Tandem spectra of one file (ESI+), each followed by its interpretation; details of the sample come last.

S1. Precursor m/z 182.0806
strong (>30%): 91.054 [C7H7+ (loss of C2H5NO3)] 95.049 [C6H7O+ (loss of C3H5NO2)] 119.049 [C8H7O+ (loss of CH5NO2)] 123.044 [C7H7O2+ (loss of C2H5NO)] 136.075 [C8H10NO+ (loss of CH2O2)]
medium (5-30%): 92.059 94.041 96.053 107.048 [C7H7O+ (loss of C2H5NO2)] 109.066 117.058 118.066 120.052 124.048 147.043
weak (<5%): 77.038 [C6H5+ (loss of C3H7NO3)] 93.057 103.055 108.052 148.042
What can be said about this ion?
Formula C9H11NO3, ion [M+H]+. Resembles Tyrosine (C(N)(Cc1ccc(O)cc1)C(=O)O) but not peak for peak; possibly an isomer. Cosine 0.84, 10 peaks. It comes off at 22 s.

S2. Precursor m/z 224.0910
strong (>30%): 115.055 [C9H7+ (loss of C2H7NO4)] 161.059 [C10H9O2+ (loss of CH5NO2)] 178.084
medium (5-30%): 105.071 [C8H9+ (loss of C3H5NO4)] 111.044 [C6H7O2+ (loss of C5H7NO2)] 117.070 [C9H9+ (loss of C2H5NO4)] 132.083 133.065 [C9H9O+ (loss of C2H5NO3)] 136.051 139.041 143.051 145.064 [C10H9O+ (loss of CH5NO3)] 147.046 151.073 160.075 [C10H10NO+ (loss of CH2O2 + H2O)] 162.063 162.088 163.064 176.071 [C10H10NO2+ (loss of CH4O2)] 177.068 177.083 180.105
weak (<5%): 112.078 119.050 [C8H7O+ (loss of C3H7NO3)] 123.044 [C7H7O2+ (loss of C4H7NO2)] 144.053 144.073 148.071
Best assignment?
Likely formula C11H13NO4 ([M+H]+, ion C11H14NO4+). It comes off at 22 s.
Structure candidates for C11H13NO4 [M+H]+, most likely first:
  CC1(C(=O)O)NCCc2cc(O)c(O)cc21 33%
  CC1NC(C(=O)O)Cc2cc(O)c(O)cc21 17%
  none of these 50%

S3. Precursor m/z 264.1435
strong (>30%): 182.117 [C10H16NO2+ (loss of CH6O4)] 200.127 [C10H18NO3+ (loss of CH2O2 + H2O)]
medium (5-30%): 98.095 128.107 [C7H14NO+ (loss of C4H8O5)] 131.057 132.101 [C6H14NO2+ (loss of C5H8O4)] 144.066 [C6H10NO3+ (loss of C5H12O3)] 183.120 190.070 [C7H12NO5+ (loss of C4H10O)] 201.130 228.122 [C11H18NO4+ (loss of 2 H2O)] 246.134 [C11H20NO5+ (loss of H2O)]
weak (<5%): 86.096 [C5H12N+ (loss of C6H10O6)] 87.032 114.054 [C5H8NO2+ (loss of C6H14O4)] 132.062 218.141
What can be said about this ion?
Likely formula C11H21NO6 ([M+H]+, ion C11H22NO6+). Class: Carboxylic acids and derivatives. It comes off at 24 s.
Structure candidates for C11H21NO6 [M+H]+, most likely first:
  CC(C)CC(NCC(=O)C(O)C(O)CO)C(=O)O 19%
  CC(C)CC(NCC1(O)OCC(O)C1O)C(=O)O (in silico) 16%
  none of these 65%

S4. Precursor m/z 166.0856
strong (>30%): 103.054 [C8H7+ (loss of CH5NO2)] 120.080 [C8H10N+ (loss of CH2O2)]
medium (5-30%): 91.054 [C7H7+ (loss of C2H5NO2)] 93.070 [C7H9+ (loss of C2H3NO2)] 104.057 121.084
weak (<5%): 102.046 118.065
Identity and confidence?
Ion formula C9H12NO2+; adduct and structure open. It comes off at 28 s.

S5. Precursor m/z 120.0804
strong (>30%): 91.054 [C7H7+ (loss of CH3N)] 103.054 [C8H7+ (loss of NH3)]
medium (5-30%): 77.037 92.056 102.046 [C8H6+•] 104.057 117.055 118.064 120.078
weak (<5%): 95.052
Which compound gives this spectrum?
Ion formula C8H10N+; adduct and structure open. It comes off at 28 s.

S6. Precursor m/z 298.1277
strong (>30%): 120.080 [C8H10N+ (loss of C6H10O6)] 132.080 [C9H10N+ (loss of C5H10O6)] 234.112 [C13H16NO3+ (loss of CH2O2 + H2O)]
medium (5-30%): 87.031 91.055 [C7H7+] 103.054 [C8H7+ (loss of C6H13NO6)] 105.070 [C8H9+ (loss of C6H11NO6)] 130.065 [C9H8N+ (loss of C5H12O6)] 131.056 144.081 [C10H10N+ (loss of C4H10O6)] 156.080 [C11H10N+ (loss of C3H10O6)] 162.090 [C10H12NO+ (loss of C4H8O5)] 170.094 174.091 [C11H12NO+ (loss of C3H8O5)] 176.070 [C10H10NO2+ (loss of C4H10O4)] 198.093 216.102 [C13H14NO2+ (loss of CH6O4)] 235.116 262.107 [C14H16NO4+ (loss of 2 H2O)] 280.119
weak (<5%): 107.049 [C7H7O+ (loss of C7H13NO5)] 114.055 [C5H8NO2+ (loss of C9H12O4)] 117.067 119.073 121.086 134.096 [C9H12N+ (loss of C5H8O6)] 143.084 145.082
Annotation?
Likely formula C14H19NO6 ([M+H]+, ion C14H20NO6+). Class: Carboxylic acids and derivatives. It comes off at 31 s.
Structure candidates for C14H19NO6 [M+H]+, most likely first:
  O=C(O)C(Cc1ccccc1)NCC1(O)OCC(O)C1O 28%
  O=CC(NC(Cc1ccccc1)C(=O)O)C(O)C(O)CO (in silico) 5%
  O=C(O)C(Cc1ccccc1)N=CC(O)C(O)C(O)CO (in silico) 3%
  none of these 64%

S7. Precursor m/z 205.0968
strong (>30%): 115.054 [C9H7+ (loss of C2H6N2O2)] 118.065 [C8H8N+ (*c1c[nH]c2ccccc12)] 143.072 [C10H9N+•] 144.080 [C10H10N+ (loss of CH3NO2)] 146.060 [C9H8NO+ (loss of C2H5NO)]
medium (5-30%): 91.056 116.056 117.058 [C8H7N+•] 119.068 130.065 [C9H8N+ indolylmethyl (quinolinium)] 132.080 [C9H10N+ (*Cc1c[nH]c2ccccc12)] 142.065 [C10H8N+ (loss of CH5NO2)] 147.063 159.090 170.060 [C11H8NO+ (loss of H2O + NH3)] 188.070 [C11H10NO2+ (loss of NH3)]
weak (<5%): 103.052 133.083 145.084 160.076
Which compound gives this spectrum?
Putatively Tryptophan (C11H12N2O2, [M+H]+): NC(Cc1c[nH]c2ccccc12)C(=O)O. Compound class: Organoheterocyclic compounds / Indoles and derivatives. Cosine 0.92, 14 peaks. It comes off at 51 s.

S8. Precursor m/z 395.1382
strong (>30%): 156.012 [C6H6NO2S+] 186.034 204.045 272.056 [C14H10NO5+ (loss of C3H13N3S)] 395.137 [C17H23N4O5S+ (precursor)]
medium (5-30%): 94.057 99.044 [C5H7O2+] 108.046 117.054 [C5H9O3+] 120.082 122.071 [C6H8N3+] 124.038 [C6H6NO2+] 124.085 126.057 131.083 164.927 174.094 [C8H16NOS+] 192.099 194.081 [C10H12NO3+] 205.060 [C10H9N2O3+ (loss of C7H14N2O2S)] 206.039 [C9H8N3OS+ (loss of C8H15NO4)] 206.079 [C9H10N4O2+•] 208.093 [C6H14N3O5+ (loss of C11H9NS)] 267.126 279.095 291.023 305.106 [C14H17N4O2S+ (loss of C3H6O3)] 393.230
Best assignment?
Likely formula C17H22N4O5S ([M+H]+, ion C17H23N4O5S+). Class: Benzene and substituted derivatives. It comes off at 161 s.
Structure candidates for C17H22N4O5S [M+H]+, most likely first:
  Cc1cc(C)nc(NS(=O)(=O)c2ccc(NC3CC(O)C(CO)O3)cc2)n1 (in silico) 17%
  none of these 83%

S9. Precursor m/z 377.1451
strong (>30%): 243.087
medium (5-30%): 172.087 [C10H10N3+] 198.064 200.082 [C11H10N3O+ (loss of C6H11NO5)] 216.074 [C8H12N2O5+•] 244.089 377.143 [C17H21N4O6+ (precursor)]
weak (<5%): 149.058 173.091 184.098 359.141
Which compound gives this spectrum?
Formula C17H20N4O6, ion [M+H]+. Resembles Riboflavin (Cc1cc2nc3c(O)nc(=O)nc-3n(CC(O)C(O)C(O)CO)c2cc1C) but not peak for peak; possibly an isomer. Compound class: Organoheterocyclic compounds > Pteridines and derivatives. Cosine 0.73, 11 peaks. It comes off at 166 s.

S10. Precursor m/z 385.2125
strong (>30%): 220.133 [C13H18NO2+ (loss of C9H11NO2)]
medium (5-30%): 107.048 [C7H7O+] 121.065 [C8H9O+] 149.061 221.134 237.158 [C13H21N2O2+ (loss of C9H8O2)] 238.160
weak (<5%): 122.067 149.096 188.117 290.808 385.215 [C22H29N2O4+ (precursor)]
Best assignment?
Ion formula C22H29N2O4+; adduct and structure open. It comes off at 228 s.

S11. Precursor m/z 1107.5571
strong (>30%): 421.342 439.356 [C30H47O2+]
medium (5-30%): 141.019 [C6H5O4+] 142.021 145.048 [C6H9O4+] 149.132 [C11H17+] 159.031 163.061 [C6H11O5+] 175.149 177.162 181.074 189.164 [C14H21+] 203.180 [C15H23+] 207.174 253.197 303.070 403.331 409.348 422.350 423.359 440.365 [C30H48O2+•] 441.363 457.370 459.374 553.385 571.427 589.400 597.381
Best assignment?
Level 3: C53H86O24 | [M+H]+ | C1(OC2OCC(O)C(OC3OC(CO)C(O)C(O)C3O)C2O)C(O)C(C)(C)CC2C3=CCC4C5(C)CCC(OC6OC(C(=O)O)C(O)C(O)C6OC6OC(CO)C(O)C(O)C6O)C(C)(CO)C5CCC4(C)C3(C)CCC21C or isomer. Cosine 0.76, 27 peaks. It comes off at 247 s.

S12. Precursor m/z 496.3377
strong (>30%): 184.073 [C5H15NO4P+]
medium (5-30%): 98.990 104.107 [C5H14NO+] 124.998 235.134 496.337 [C24H51NO7P+ (precursor)]
weak (<5%): 145.104 158.967 173.133 184.045 185.076 186.077 192.948 232.892 253.082 258.108 [C8H21NO6P+] 270.958 274.903 314.976 363.863 364.899 371.231 399.360 402.943 431.908 439.714 445.217 478.330 [C24H49NO6P+ (loss of H2O)]
Best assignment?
[M+H]+ of LPC 16:0, C24H50NO7P (rule-based lipid annotation). It comes off at 394 s.

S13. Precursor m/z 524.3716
strong (>30%): 184.073 [C5H15NO4P+]
medium (5-30%): 104.107 [C5H14NO+] 125.000 [C2H6O4P+] 185.075 341.304 [C21H41O3+ (loss of C5H14NO4P)] 482.376 506.356 524.366 [C26H55NO7P+ (precursor)]
weak (<5%): 258.117
Identity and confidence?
Level 3: LPC 18:0 | C26H54NO7P | [M+H]+. It comes off at 431 s.

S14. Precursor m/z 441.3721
strong (>30%): 95.086 [C7H11+] 107.085 [C8H11+] 109.101 [C8H13+] 119.085 [C9H11+] 121.101 [C9H13+] 133.101 [C10H13+] 135.116 [C10H15+] 147.116 [C11H15+] 149.132 [C11H17+] 159.117 [C12H15+] 161.131 [C12H17+] 163.148 [C12H19+] 173.132 [C13H17+] 175.147 [C13H19+] 177.164 [C13H21+] 187.147 [C14H19+] 189.163 [C14H21+] 201.164 [C15H21+] 203.179 [C15H23+] 215.179 [C16H23+] 217.194 [C16H25+] 229.194 [C17H25+] 423.361 [C30H47O+ (loss of H2O)]
medium (5-30%): 123.116 [C9H15+] 145.100 [C11H13+] 219.174 [C15H23O+] 221.190 [C15H25O+] 247.204 [C17H27O+ (loss of C13H22O)]
Which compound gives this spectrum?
Neutral formula C30H48O2 ([M+H]+); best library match Soyaspongenol C, SMILES OC1CCC2(C)C(CCC3(C)C2CC=C2C4CC(C)(C)C=CC4(C)CCC23C)C1(C)CO. (Prenol lipids). It comes off at 439 s.

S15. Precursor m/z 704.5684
strong (>30%): 270.278 [C17H36NO+] 524.503 [C33H66NO3+ (loss of C6H12O6)] 525.503 [C37H65O+ (loss of C2H13NO8)]
medium (5-30%): 123.115 252.272 253.271 254.250 266.285 [C18H36N+] 271.287 272.261 284.296 288.292 506.488 507.497 526.511 542.511 [C33H68NO4+ (loss of C6H10O5)] 543.514
weak (<5%): 111.116 115.071 165.169 167.129 212.100 237.219 312.288 314.268 404.131 405.340 572.544
Which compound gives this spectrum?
Likely formula C39H77NO9 ([M+H]+, ion C39H78NO9+). Class: Sphingolipids. It comes off at 546 s.

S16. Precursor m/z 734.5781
strong (>30%): 282.279 [C18H36NO+] 300.290 [C18H38NO2+] 554.514 [C34H68NO4+ (loss of C6H12O6)] 555.512 [C38H67O2+ (loss of C2H13NO8)]
medium (5-30%): 140.074 252.272 264.271 265.250 272.257 [C16H34NO2+] 283.287 284.806 301.296 318.306 369.085 403.720 418.969 506.502 519.490 536.506 [C34H66NO3+ (loss of C6H14O7)] 572.521 [C34H70NO5+ (loss of C6H10O5)] 573.519
weak (<5%): 184.074 237.219 254.243 267.047 270.272 302.795 317.011
Annotation?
Likely formula C40H79NO10 ([M+H]+, ion C40H80NO10+). Class: Sphingolipids. It comes off at 552 s.

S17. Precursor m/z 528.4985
strong (>30%): 252.267 [C17H34N+] 270.278 [C17H36NO+] 510.487 [C32H64NO3+ (loss of H2O)]
medium (5-30%): 95.085 [C7H11+] 109.101 [C8H13+] 205.192 223.205 [C15H27O+] 240.232 [C15H30NO+] 240.269 [C16H34N+] 253.269 256.263 [C16H34NO+] 271.282 288.292 294.280 312.286 474.463 492.477 [C32H62NO2+ (loss of 2 H2O)] 493.477 511.487 512.497
weak (<5%): 135.118 238.252 296.259 302.305 313.294 528.503 [C32H66NO4+ (precursor)]
Which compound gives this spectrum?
Likely formula C32H65NO4 ([M+H]+, ion C32H66NO4+). Class: Sphingolipids. It comes off at 574 s.

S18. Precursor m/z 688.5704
strong (>30%): 508.511 [C33H66NO2+ (loss of C6H12O6)] 509.511 526.527
medium (5-30%): 190.902 235.202 242.255 252.264 253.269 256.263 [C16H34NO+] 266.283 [C18H36N+] 270.278 [C17H36NO+] 271.286 288.288 [C17H38NO2+] 302.318 469.165 490.504 527.512
weak (<5%): 218.013 239.239 254.282 365.699 458.159 491.477
What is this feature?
Likely formula C39H77NO8 ([M+H]+, ion C39H78NO8+). Class: Sphingolipids. It comes off at 576 s.

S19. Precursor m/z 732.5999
strong (>30%): 284.293 [C18H38NO+] 552.533 [C35H70NO3+ (loss of C6H12O6)] 553.541 570.544 [C35H72NO4+ (loss of C6H10O5)]
medium (5-30%): 266.278 268.261 272.254 286.268 298.313 302.301 534.522 [C35H68NO2+ (loss of C6H14O7)] 535.529 554.541 571.545
weak (<5%): 95.096 98.104 132.983 201.102 207.207 234.230 254.239 284.806 303.831 326.305 [C20H40NO2+] 327.303 [C24H39+] 355.148 472.045 516.514
Best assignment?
Likely formula C41H81NO9 ([M+H]+, ion C41H82NO9+). It comes off at 578 s.

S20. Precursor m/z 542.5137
strong (>30%): 252.269 [C17H34N+] 270.279 [C17H36NO+] 284.293 [C18H38NO+] 506.494 [C33H64NO2+ (loss of 2 H2O)] 524.503 [C33H66NO3+ (loss of H2O)]
medium (5-30%): 109.102 237.218 240.268 [C16H34N+] 253.273 254.248 [C16H32NO+] 254.281 266.284 [C18H36N+] 271.283 288.289 [C17H38NO2+] 294.277 312.289 [C19H38NO2+] 488.483 [C33H62NO+ (loss of 3 H2O)] 507.500 525.505 526.510
weak (<5%): 95.086 [C7H11+] 151.146 219.206 272.258 285.295 296.256 313.296 542.510 [C33H68NO4+ (precursor)]
What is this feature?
Likely formula C33H67NO4 ([M+H]+, ion C33H68NO4+). Class: Sphingolipids. It comes off at 590 s.

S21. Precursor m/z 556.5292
strong (>30%): 252.268 [C17H34N+] 270.278 [C17H36NO+] 284.293 [C18H38NO+] 520.508 [C34H66NO2+ (loss of 2 H2O)] 538.517 [C34H68NO3+ (loss of H2O)] 539.523
medium (5-30%): 95.085 [C7H11+] 97.099 109.102 240.267 253.270 254.281 266.284 [C18H36N+] 267.288 268.263 [C17H34NO+] 271.283 285.298 288.287 298.310 [C19H40NO+] 312.289 [C19H38NO2+] 326.303 [C20H40NO2+] 502.500 [C34H64NO+ (loss of 3 H2O)] 521.512
weak (<5%): 149.132 269.268 294.282 540.534 556.523 [C34H70NO4+ (precursor)]
Annotation?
Likely formula C34H69NO4 ([M+H]+, ion C34H70NO4+). It comes off at 601 s.

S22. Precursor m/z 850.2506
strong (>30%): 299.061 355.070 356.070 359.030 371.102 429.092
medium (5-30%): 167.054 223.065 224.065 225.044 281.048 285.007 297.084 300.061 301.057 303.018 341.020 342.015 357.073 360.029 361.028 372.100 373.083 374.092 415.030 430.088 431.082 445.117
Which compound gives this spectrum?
Not annotated. It comes off at 605 s.

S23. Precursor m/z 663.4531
strong (>30%): 439.204 [C26H32O4P+] 495.266 [C30H40O4P+ (loss of C12H24)] 551.331 [C34H48O4P+ (loss of C8H16)]
medium (5-30%): 383.135 440.205 496.268 497.279 552.330 607.391 [C38H56O4P+ (loss of C4H8)] 608.397 [C38H57O4P+•] 663.462
weak (<5%): 307.113 553.340 609.410
Annotation?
C42H63O4P, seen as [M+H]+. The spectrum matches Tris(2,4-di-tert-butylphenyl)phosphate, CC(C)(C)c1ccc(OP(=O)(Oc2ccc(C(C)(C)C)cc2C(C)(C)C)Oc2ccc(C(C)(C)C)cc2C(C)(C)C)c(C(C)(C)C)c1 (MSI level 2). (Organic phosphoric acids and derivatives). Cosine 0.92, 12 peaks. It comes off at 646 s.

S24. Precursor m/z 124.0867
strong (>30%): 124.087 [C6H10N3+ (precursor)]
medium (5-30%): 83.061 [C4H7N2+ (loss of C2H3N)] 84.067 106.062 107.061 [C6H7N2+ (loss of NH3)]
weak (<5%): 95.056 96.069
Annotation?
Ion formula C6H10N3+; adduct and structure open. Class: Diazines. It comes off at 726 s.

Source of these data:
Species: Mus musculus
Mass spectrometer: impact
Extract: methanol-water (1:1)
Method: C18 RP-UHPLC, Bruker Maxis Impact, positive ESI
Health: colorectal cancer
Material: caecum tissue
Project: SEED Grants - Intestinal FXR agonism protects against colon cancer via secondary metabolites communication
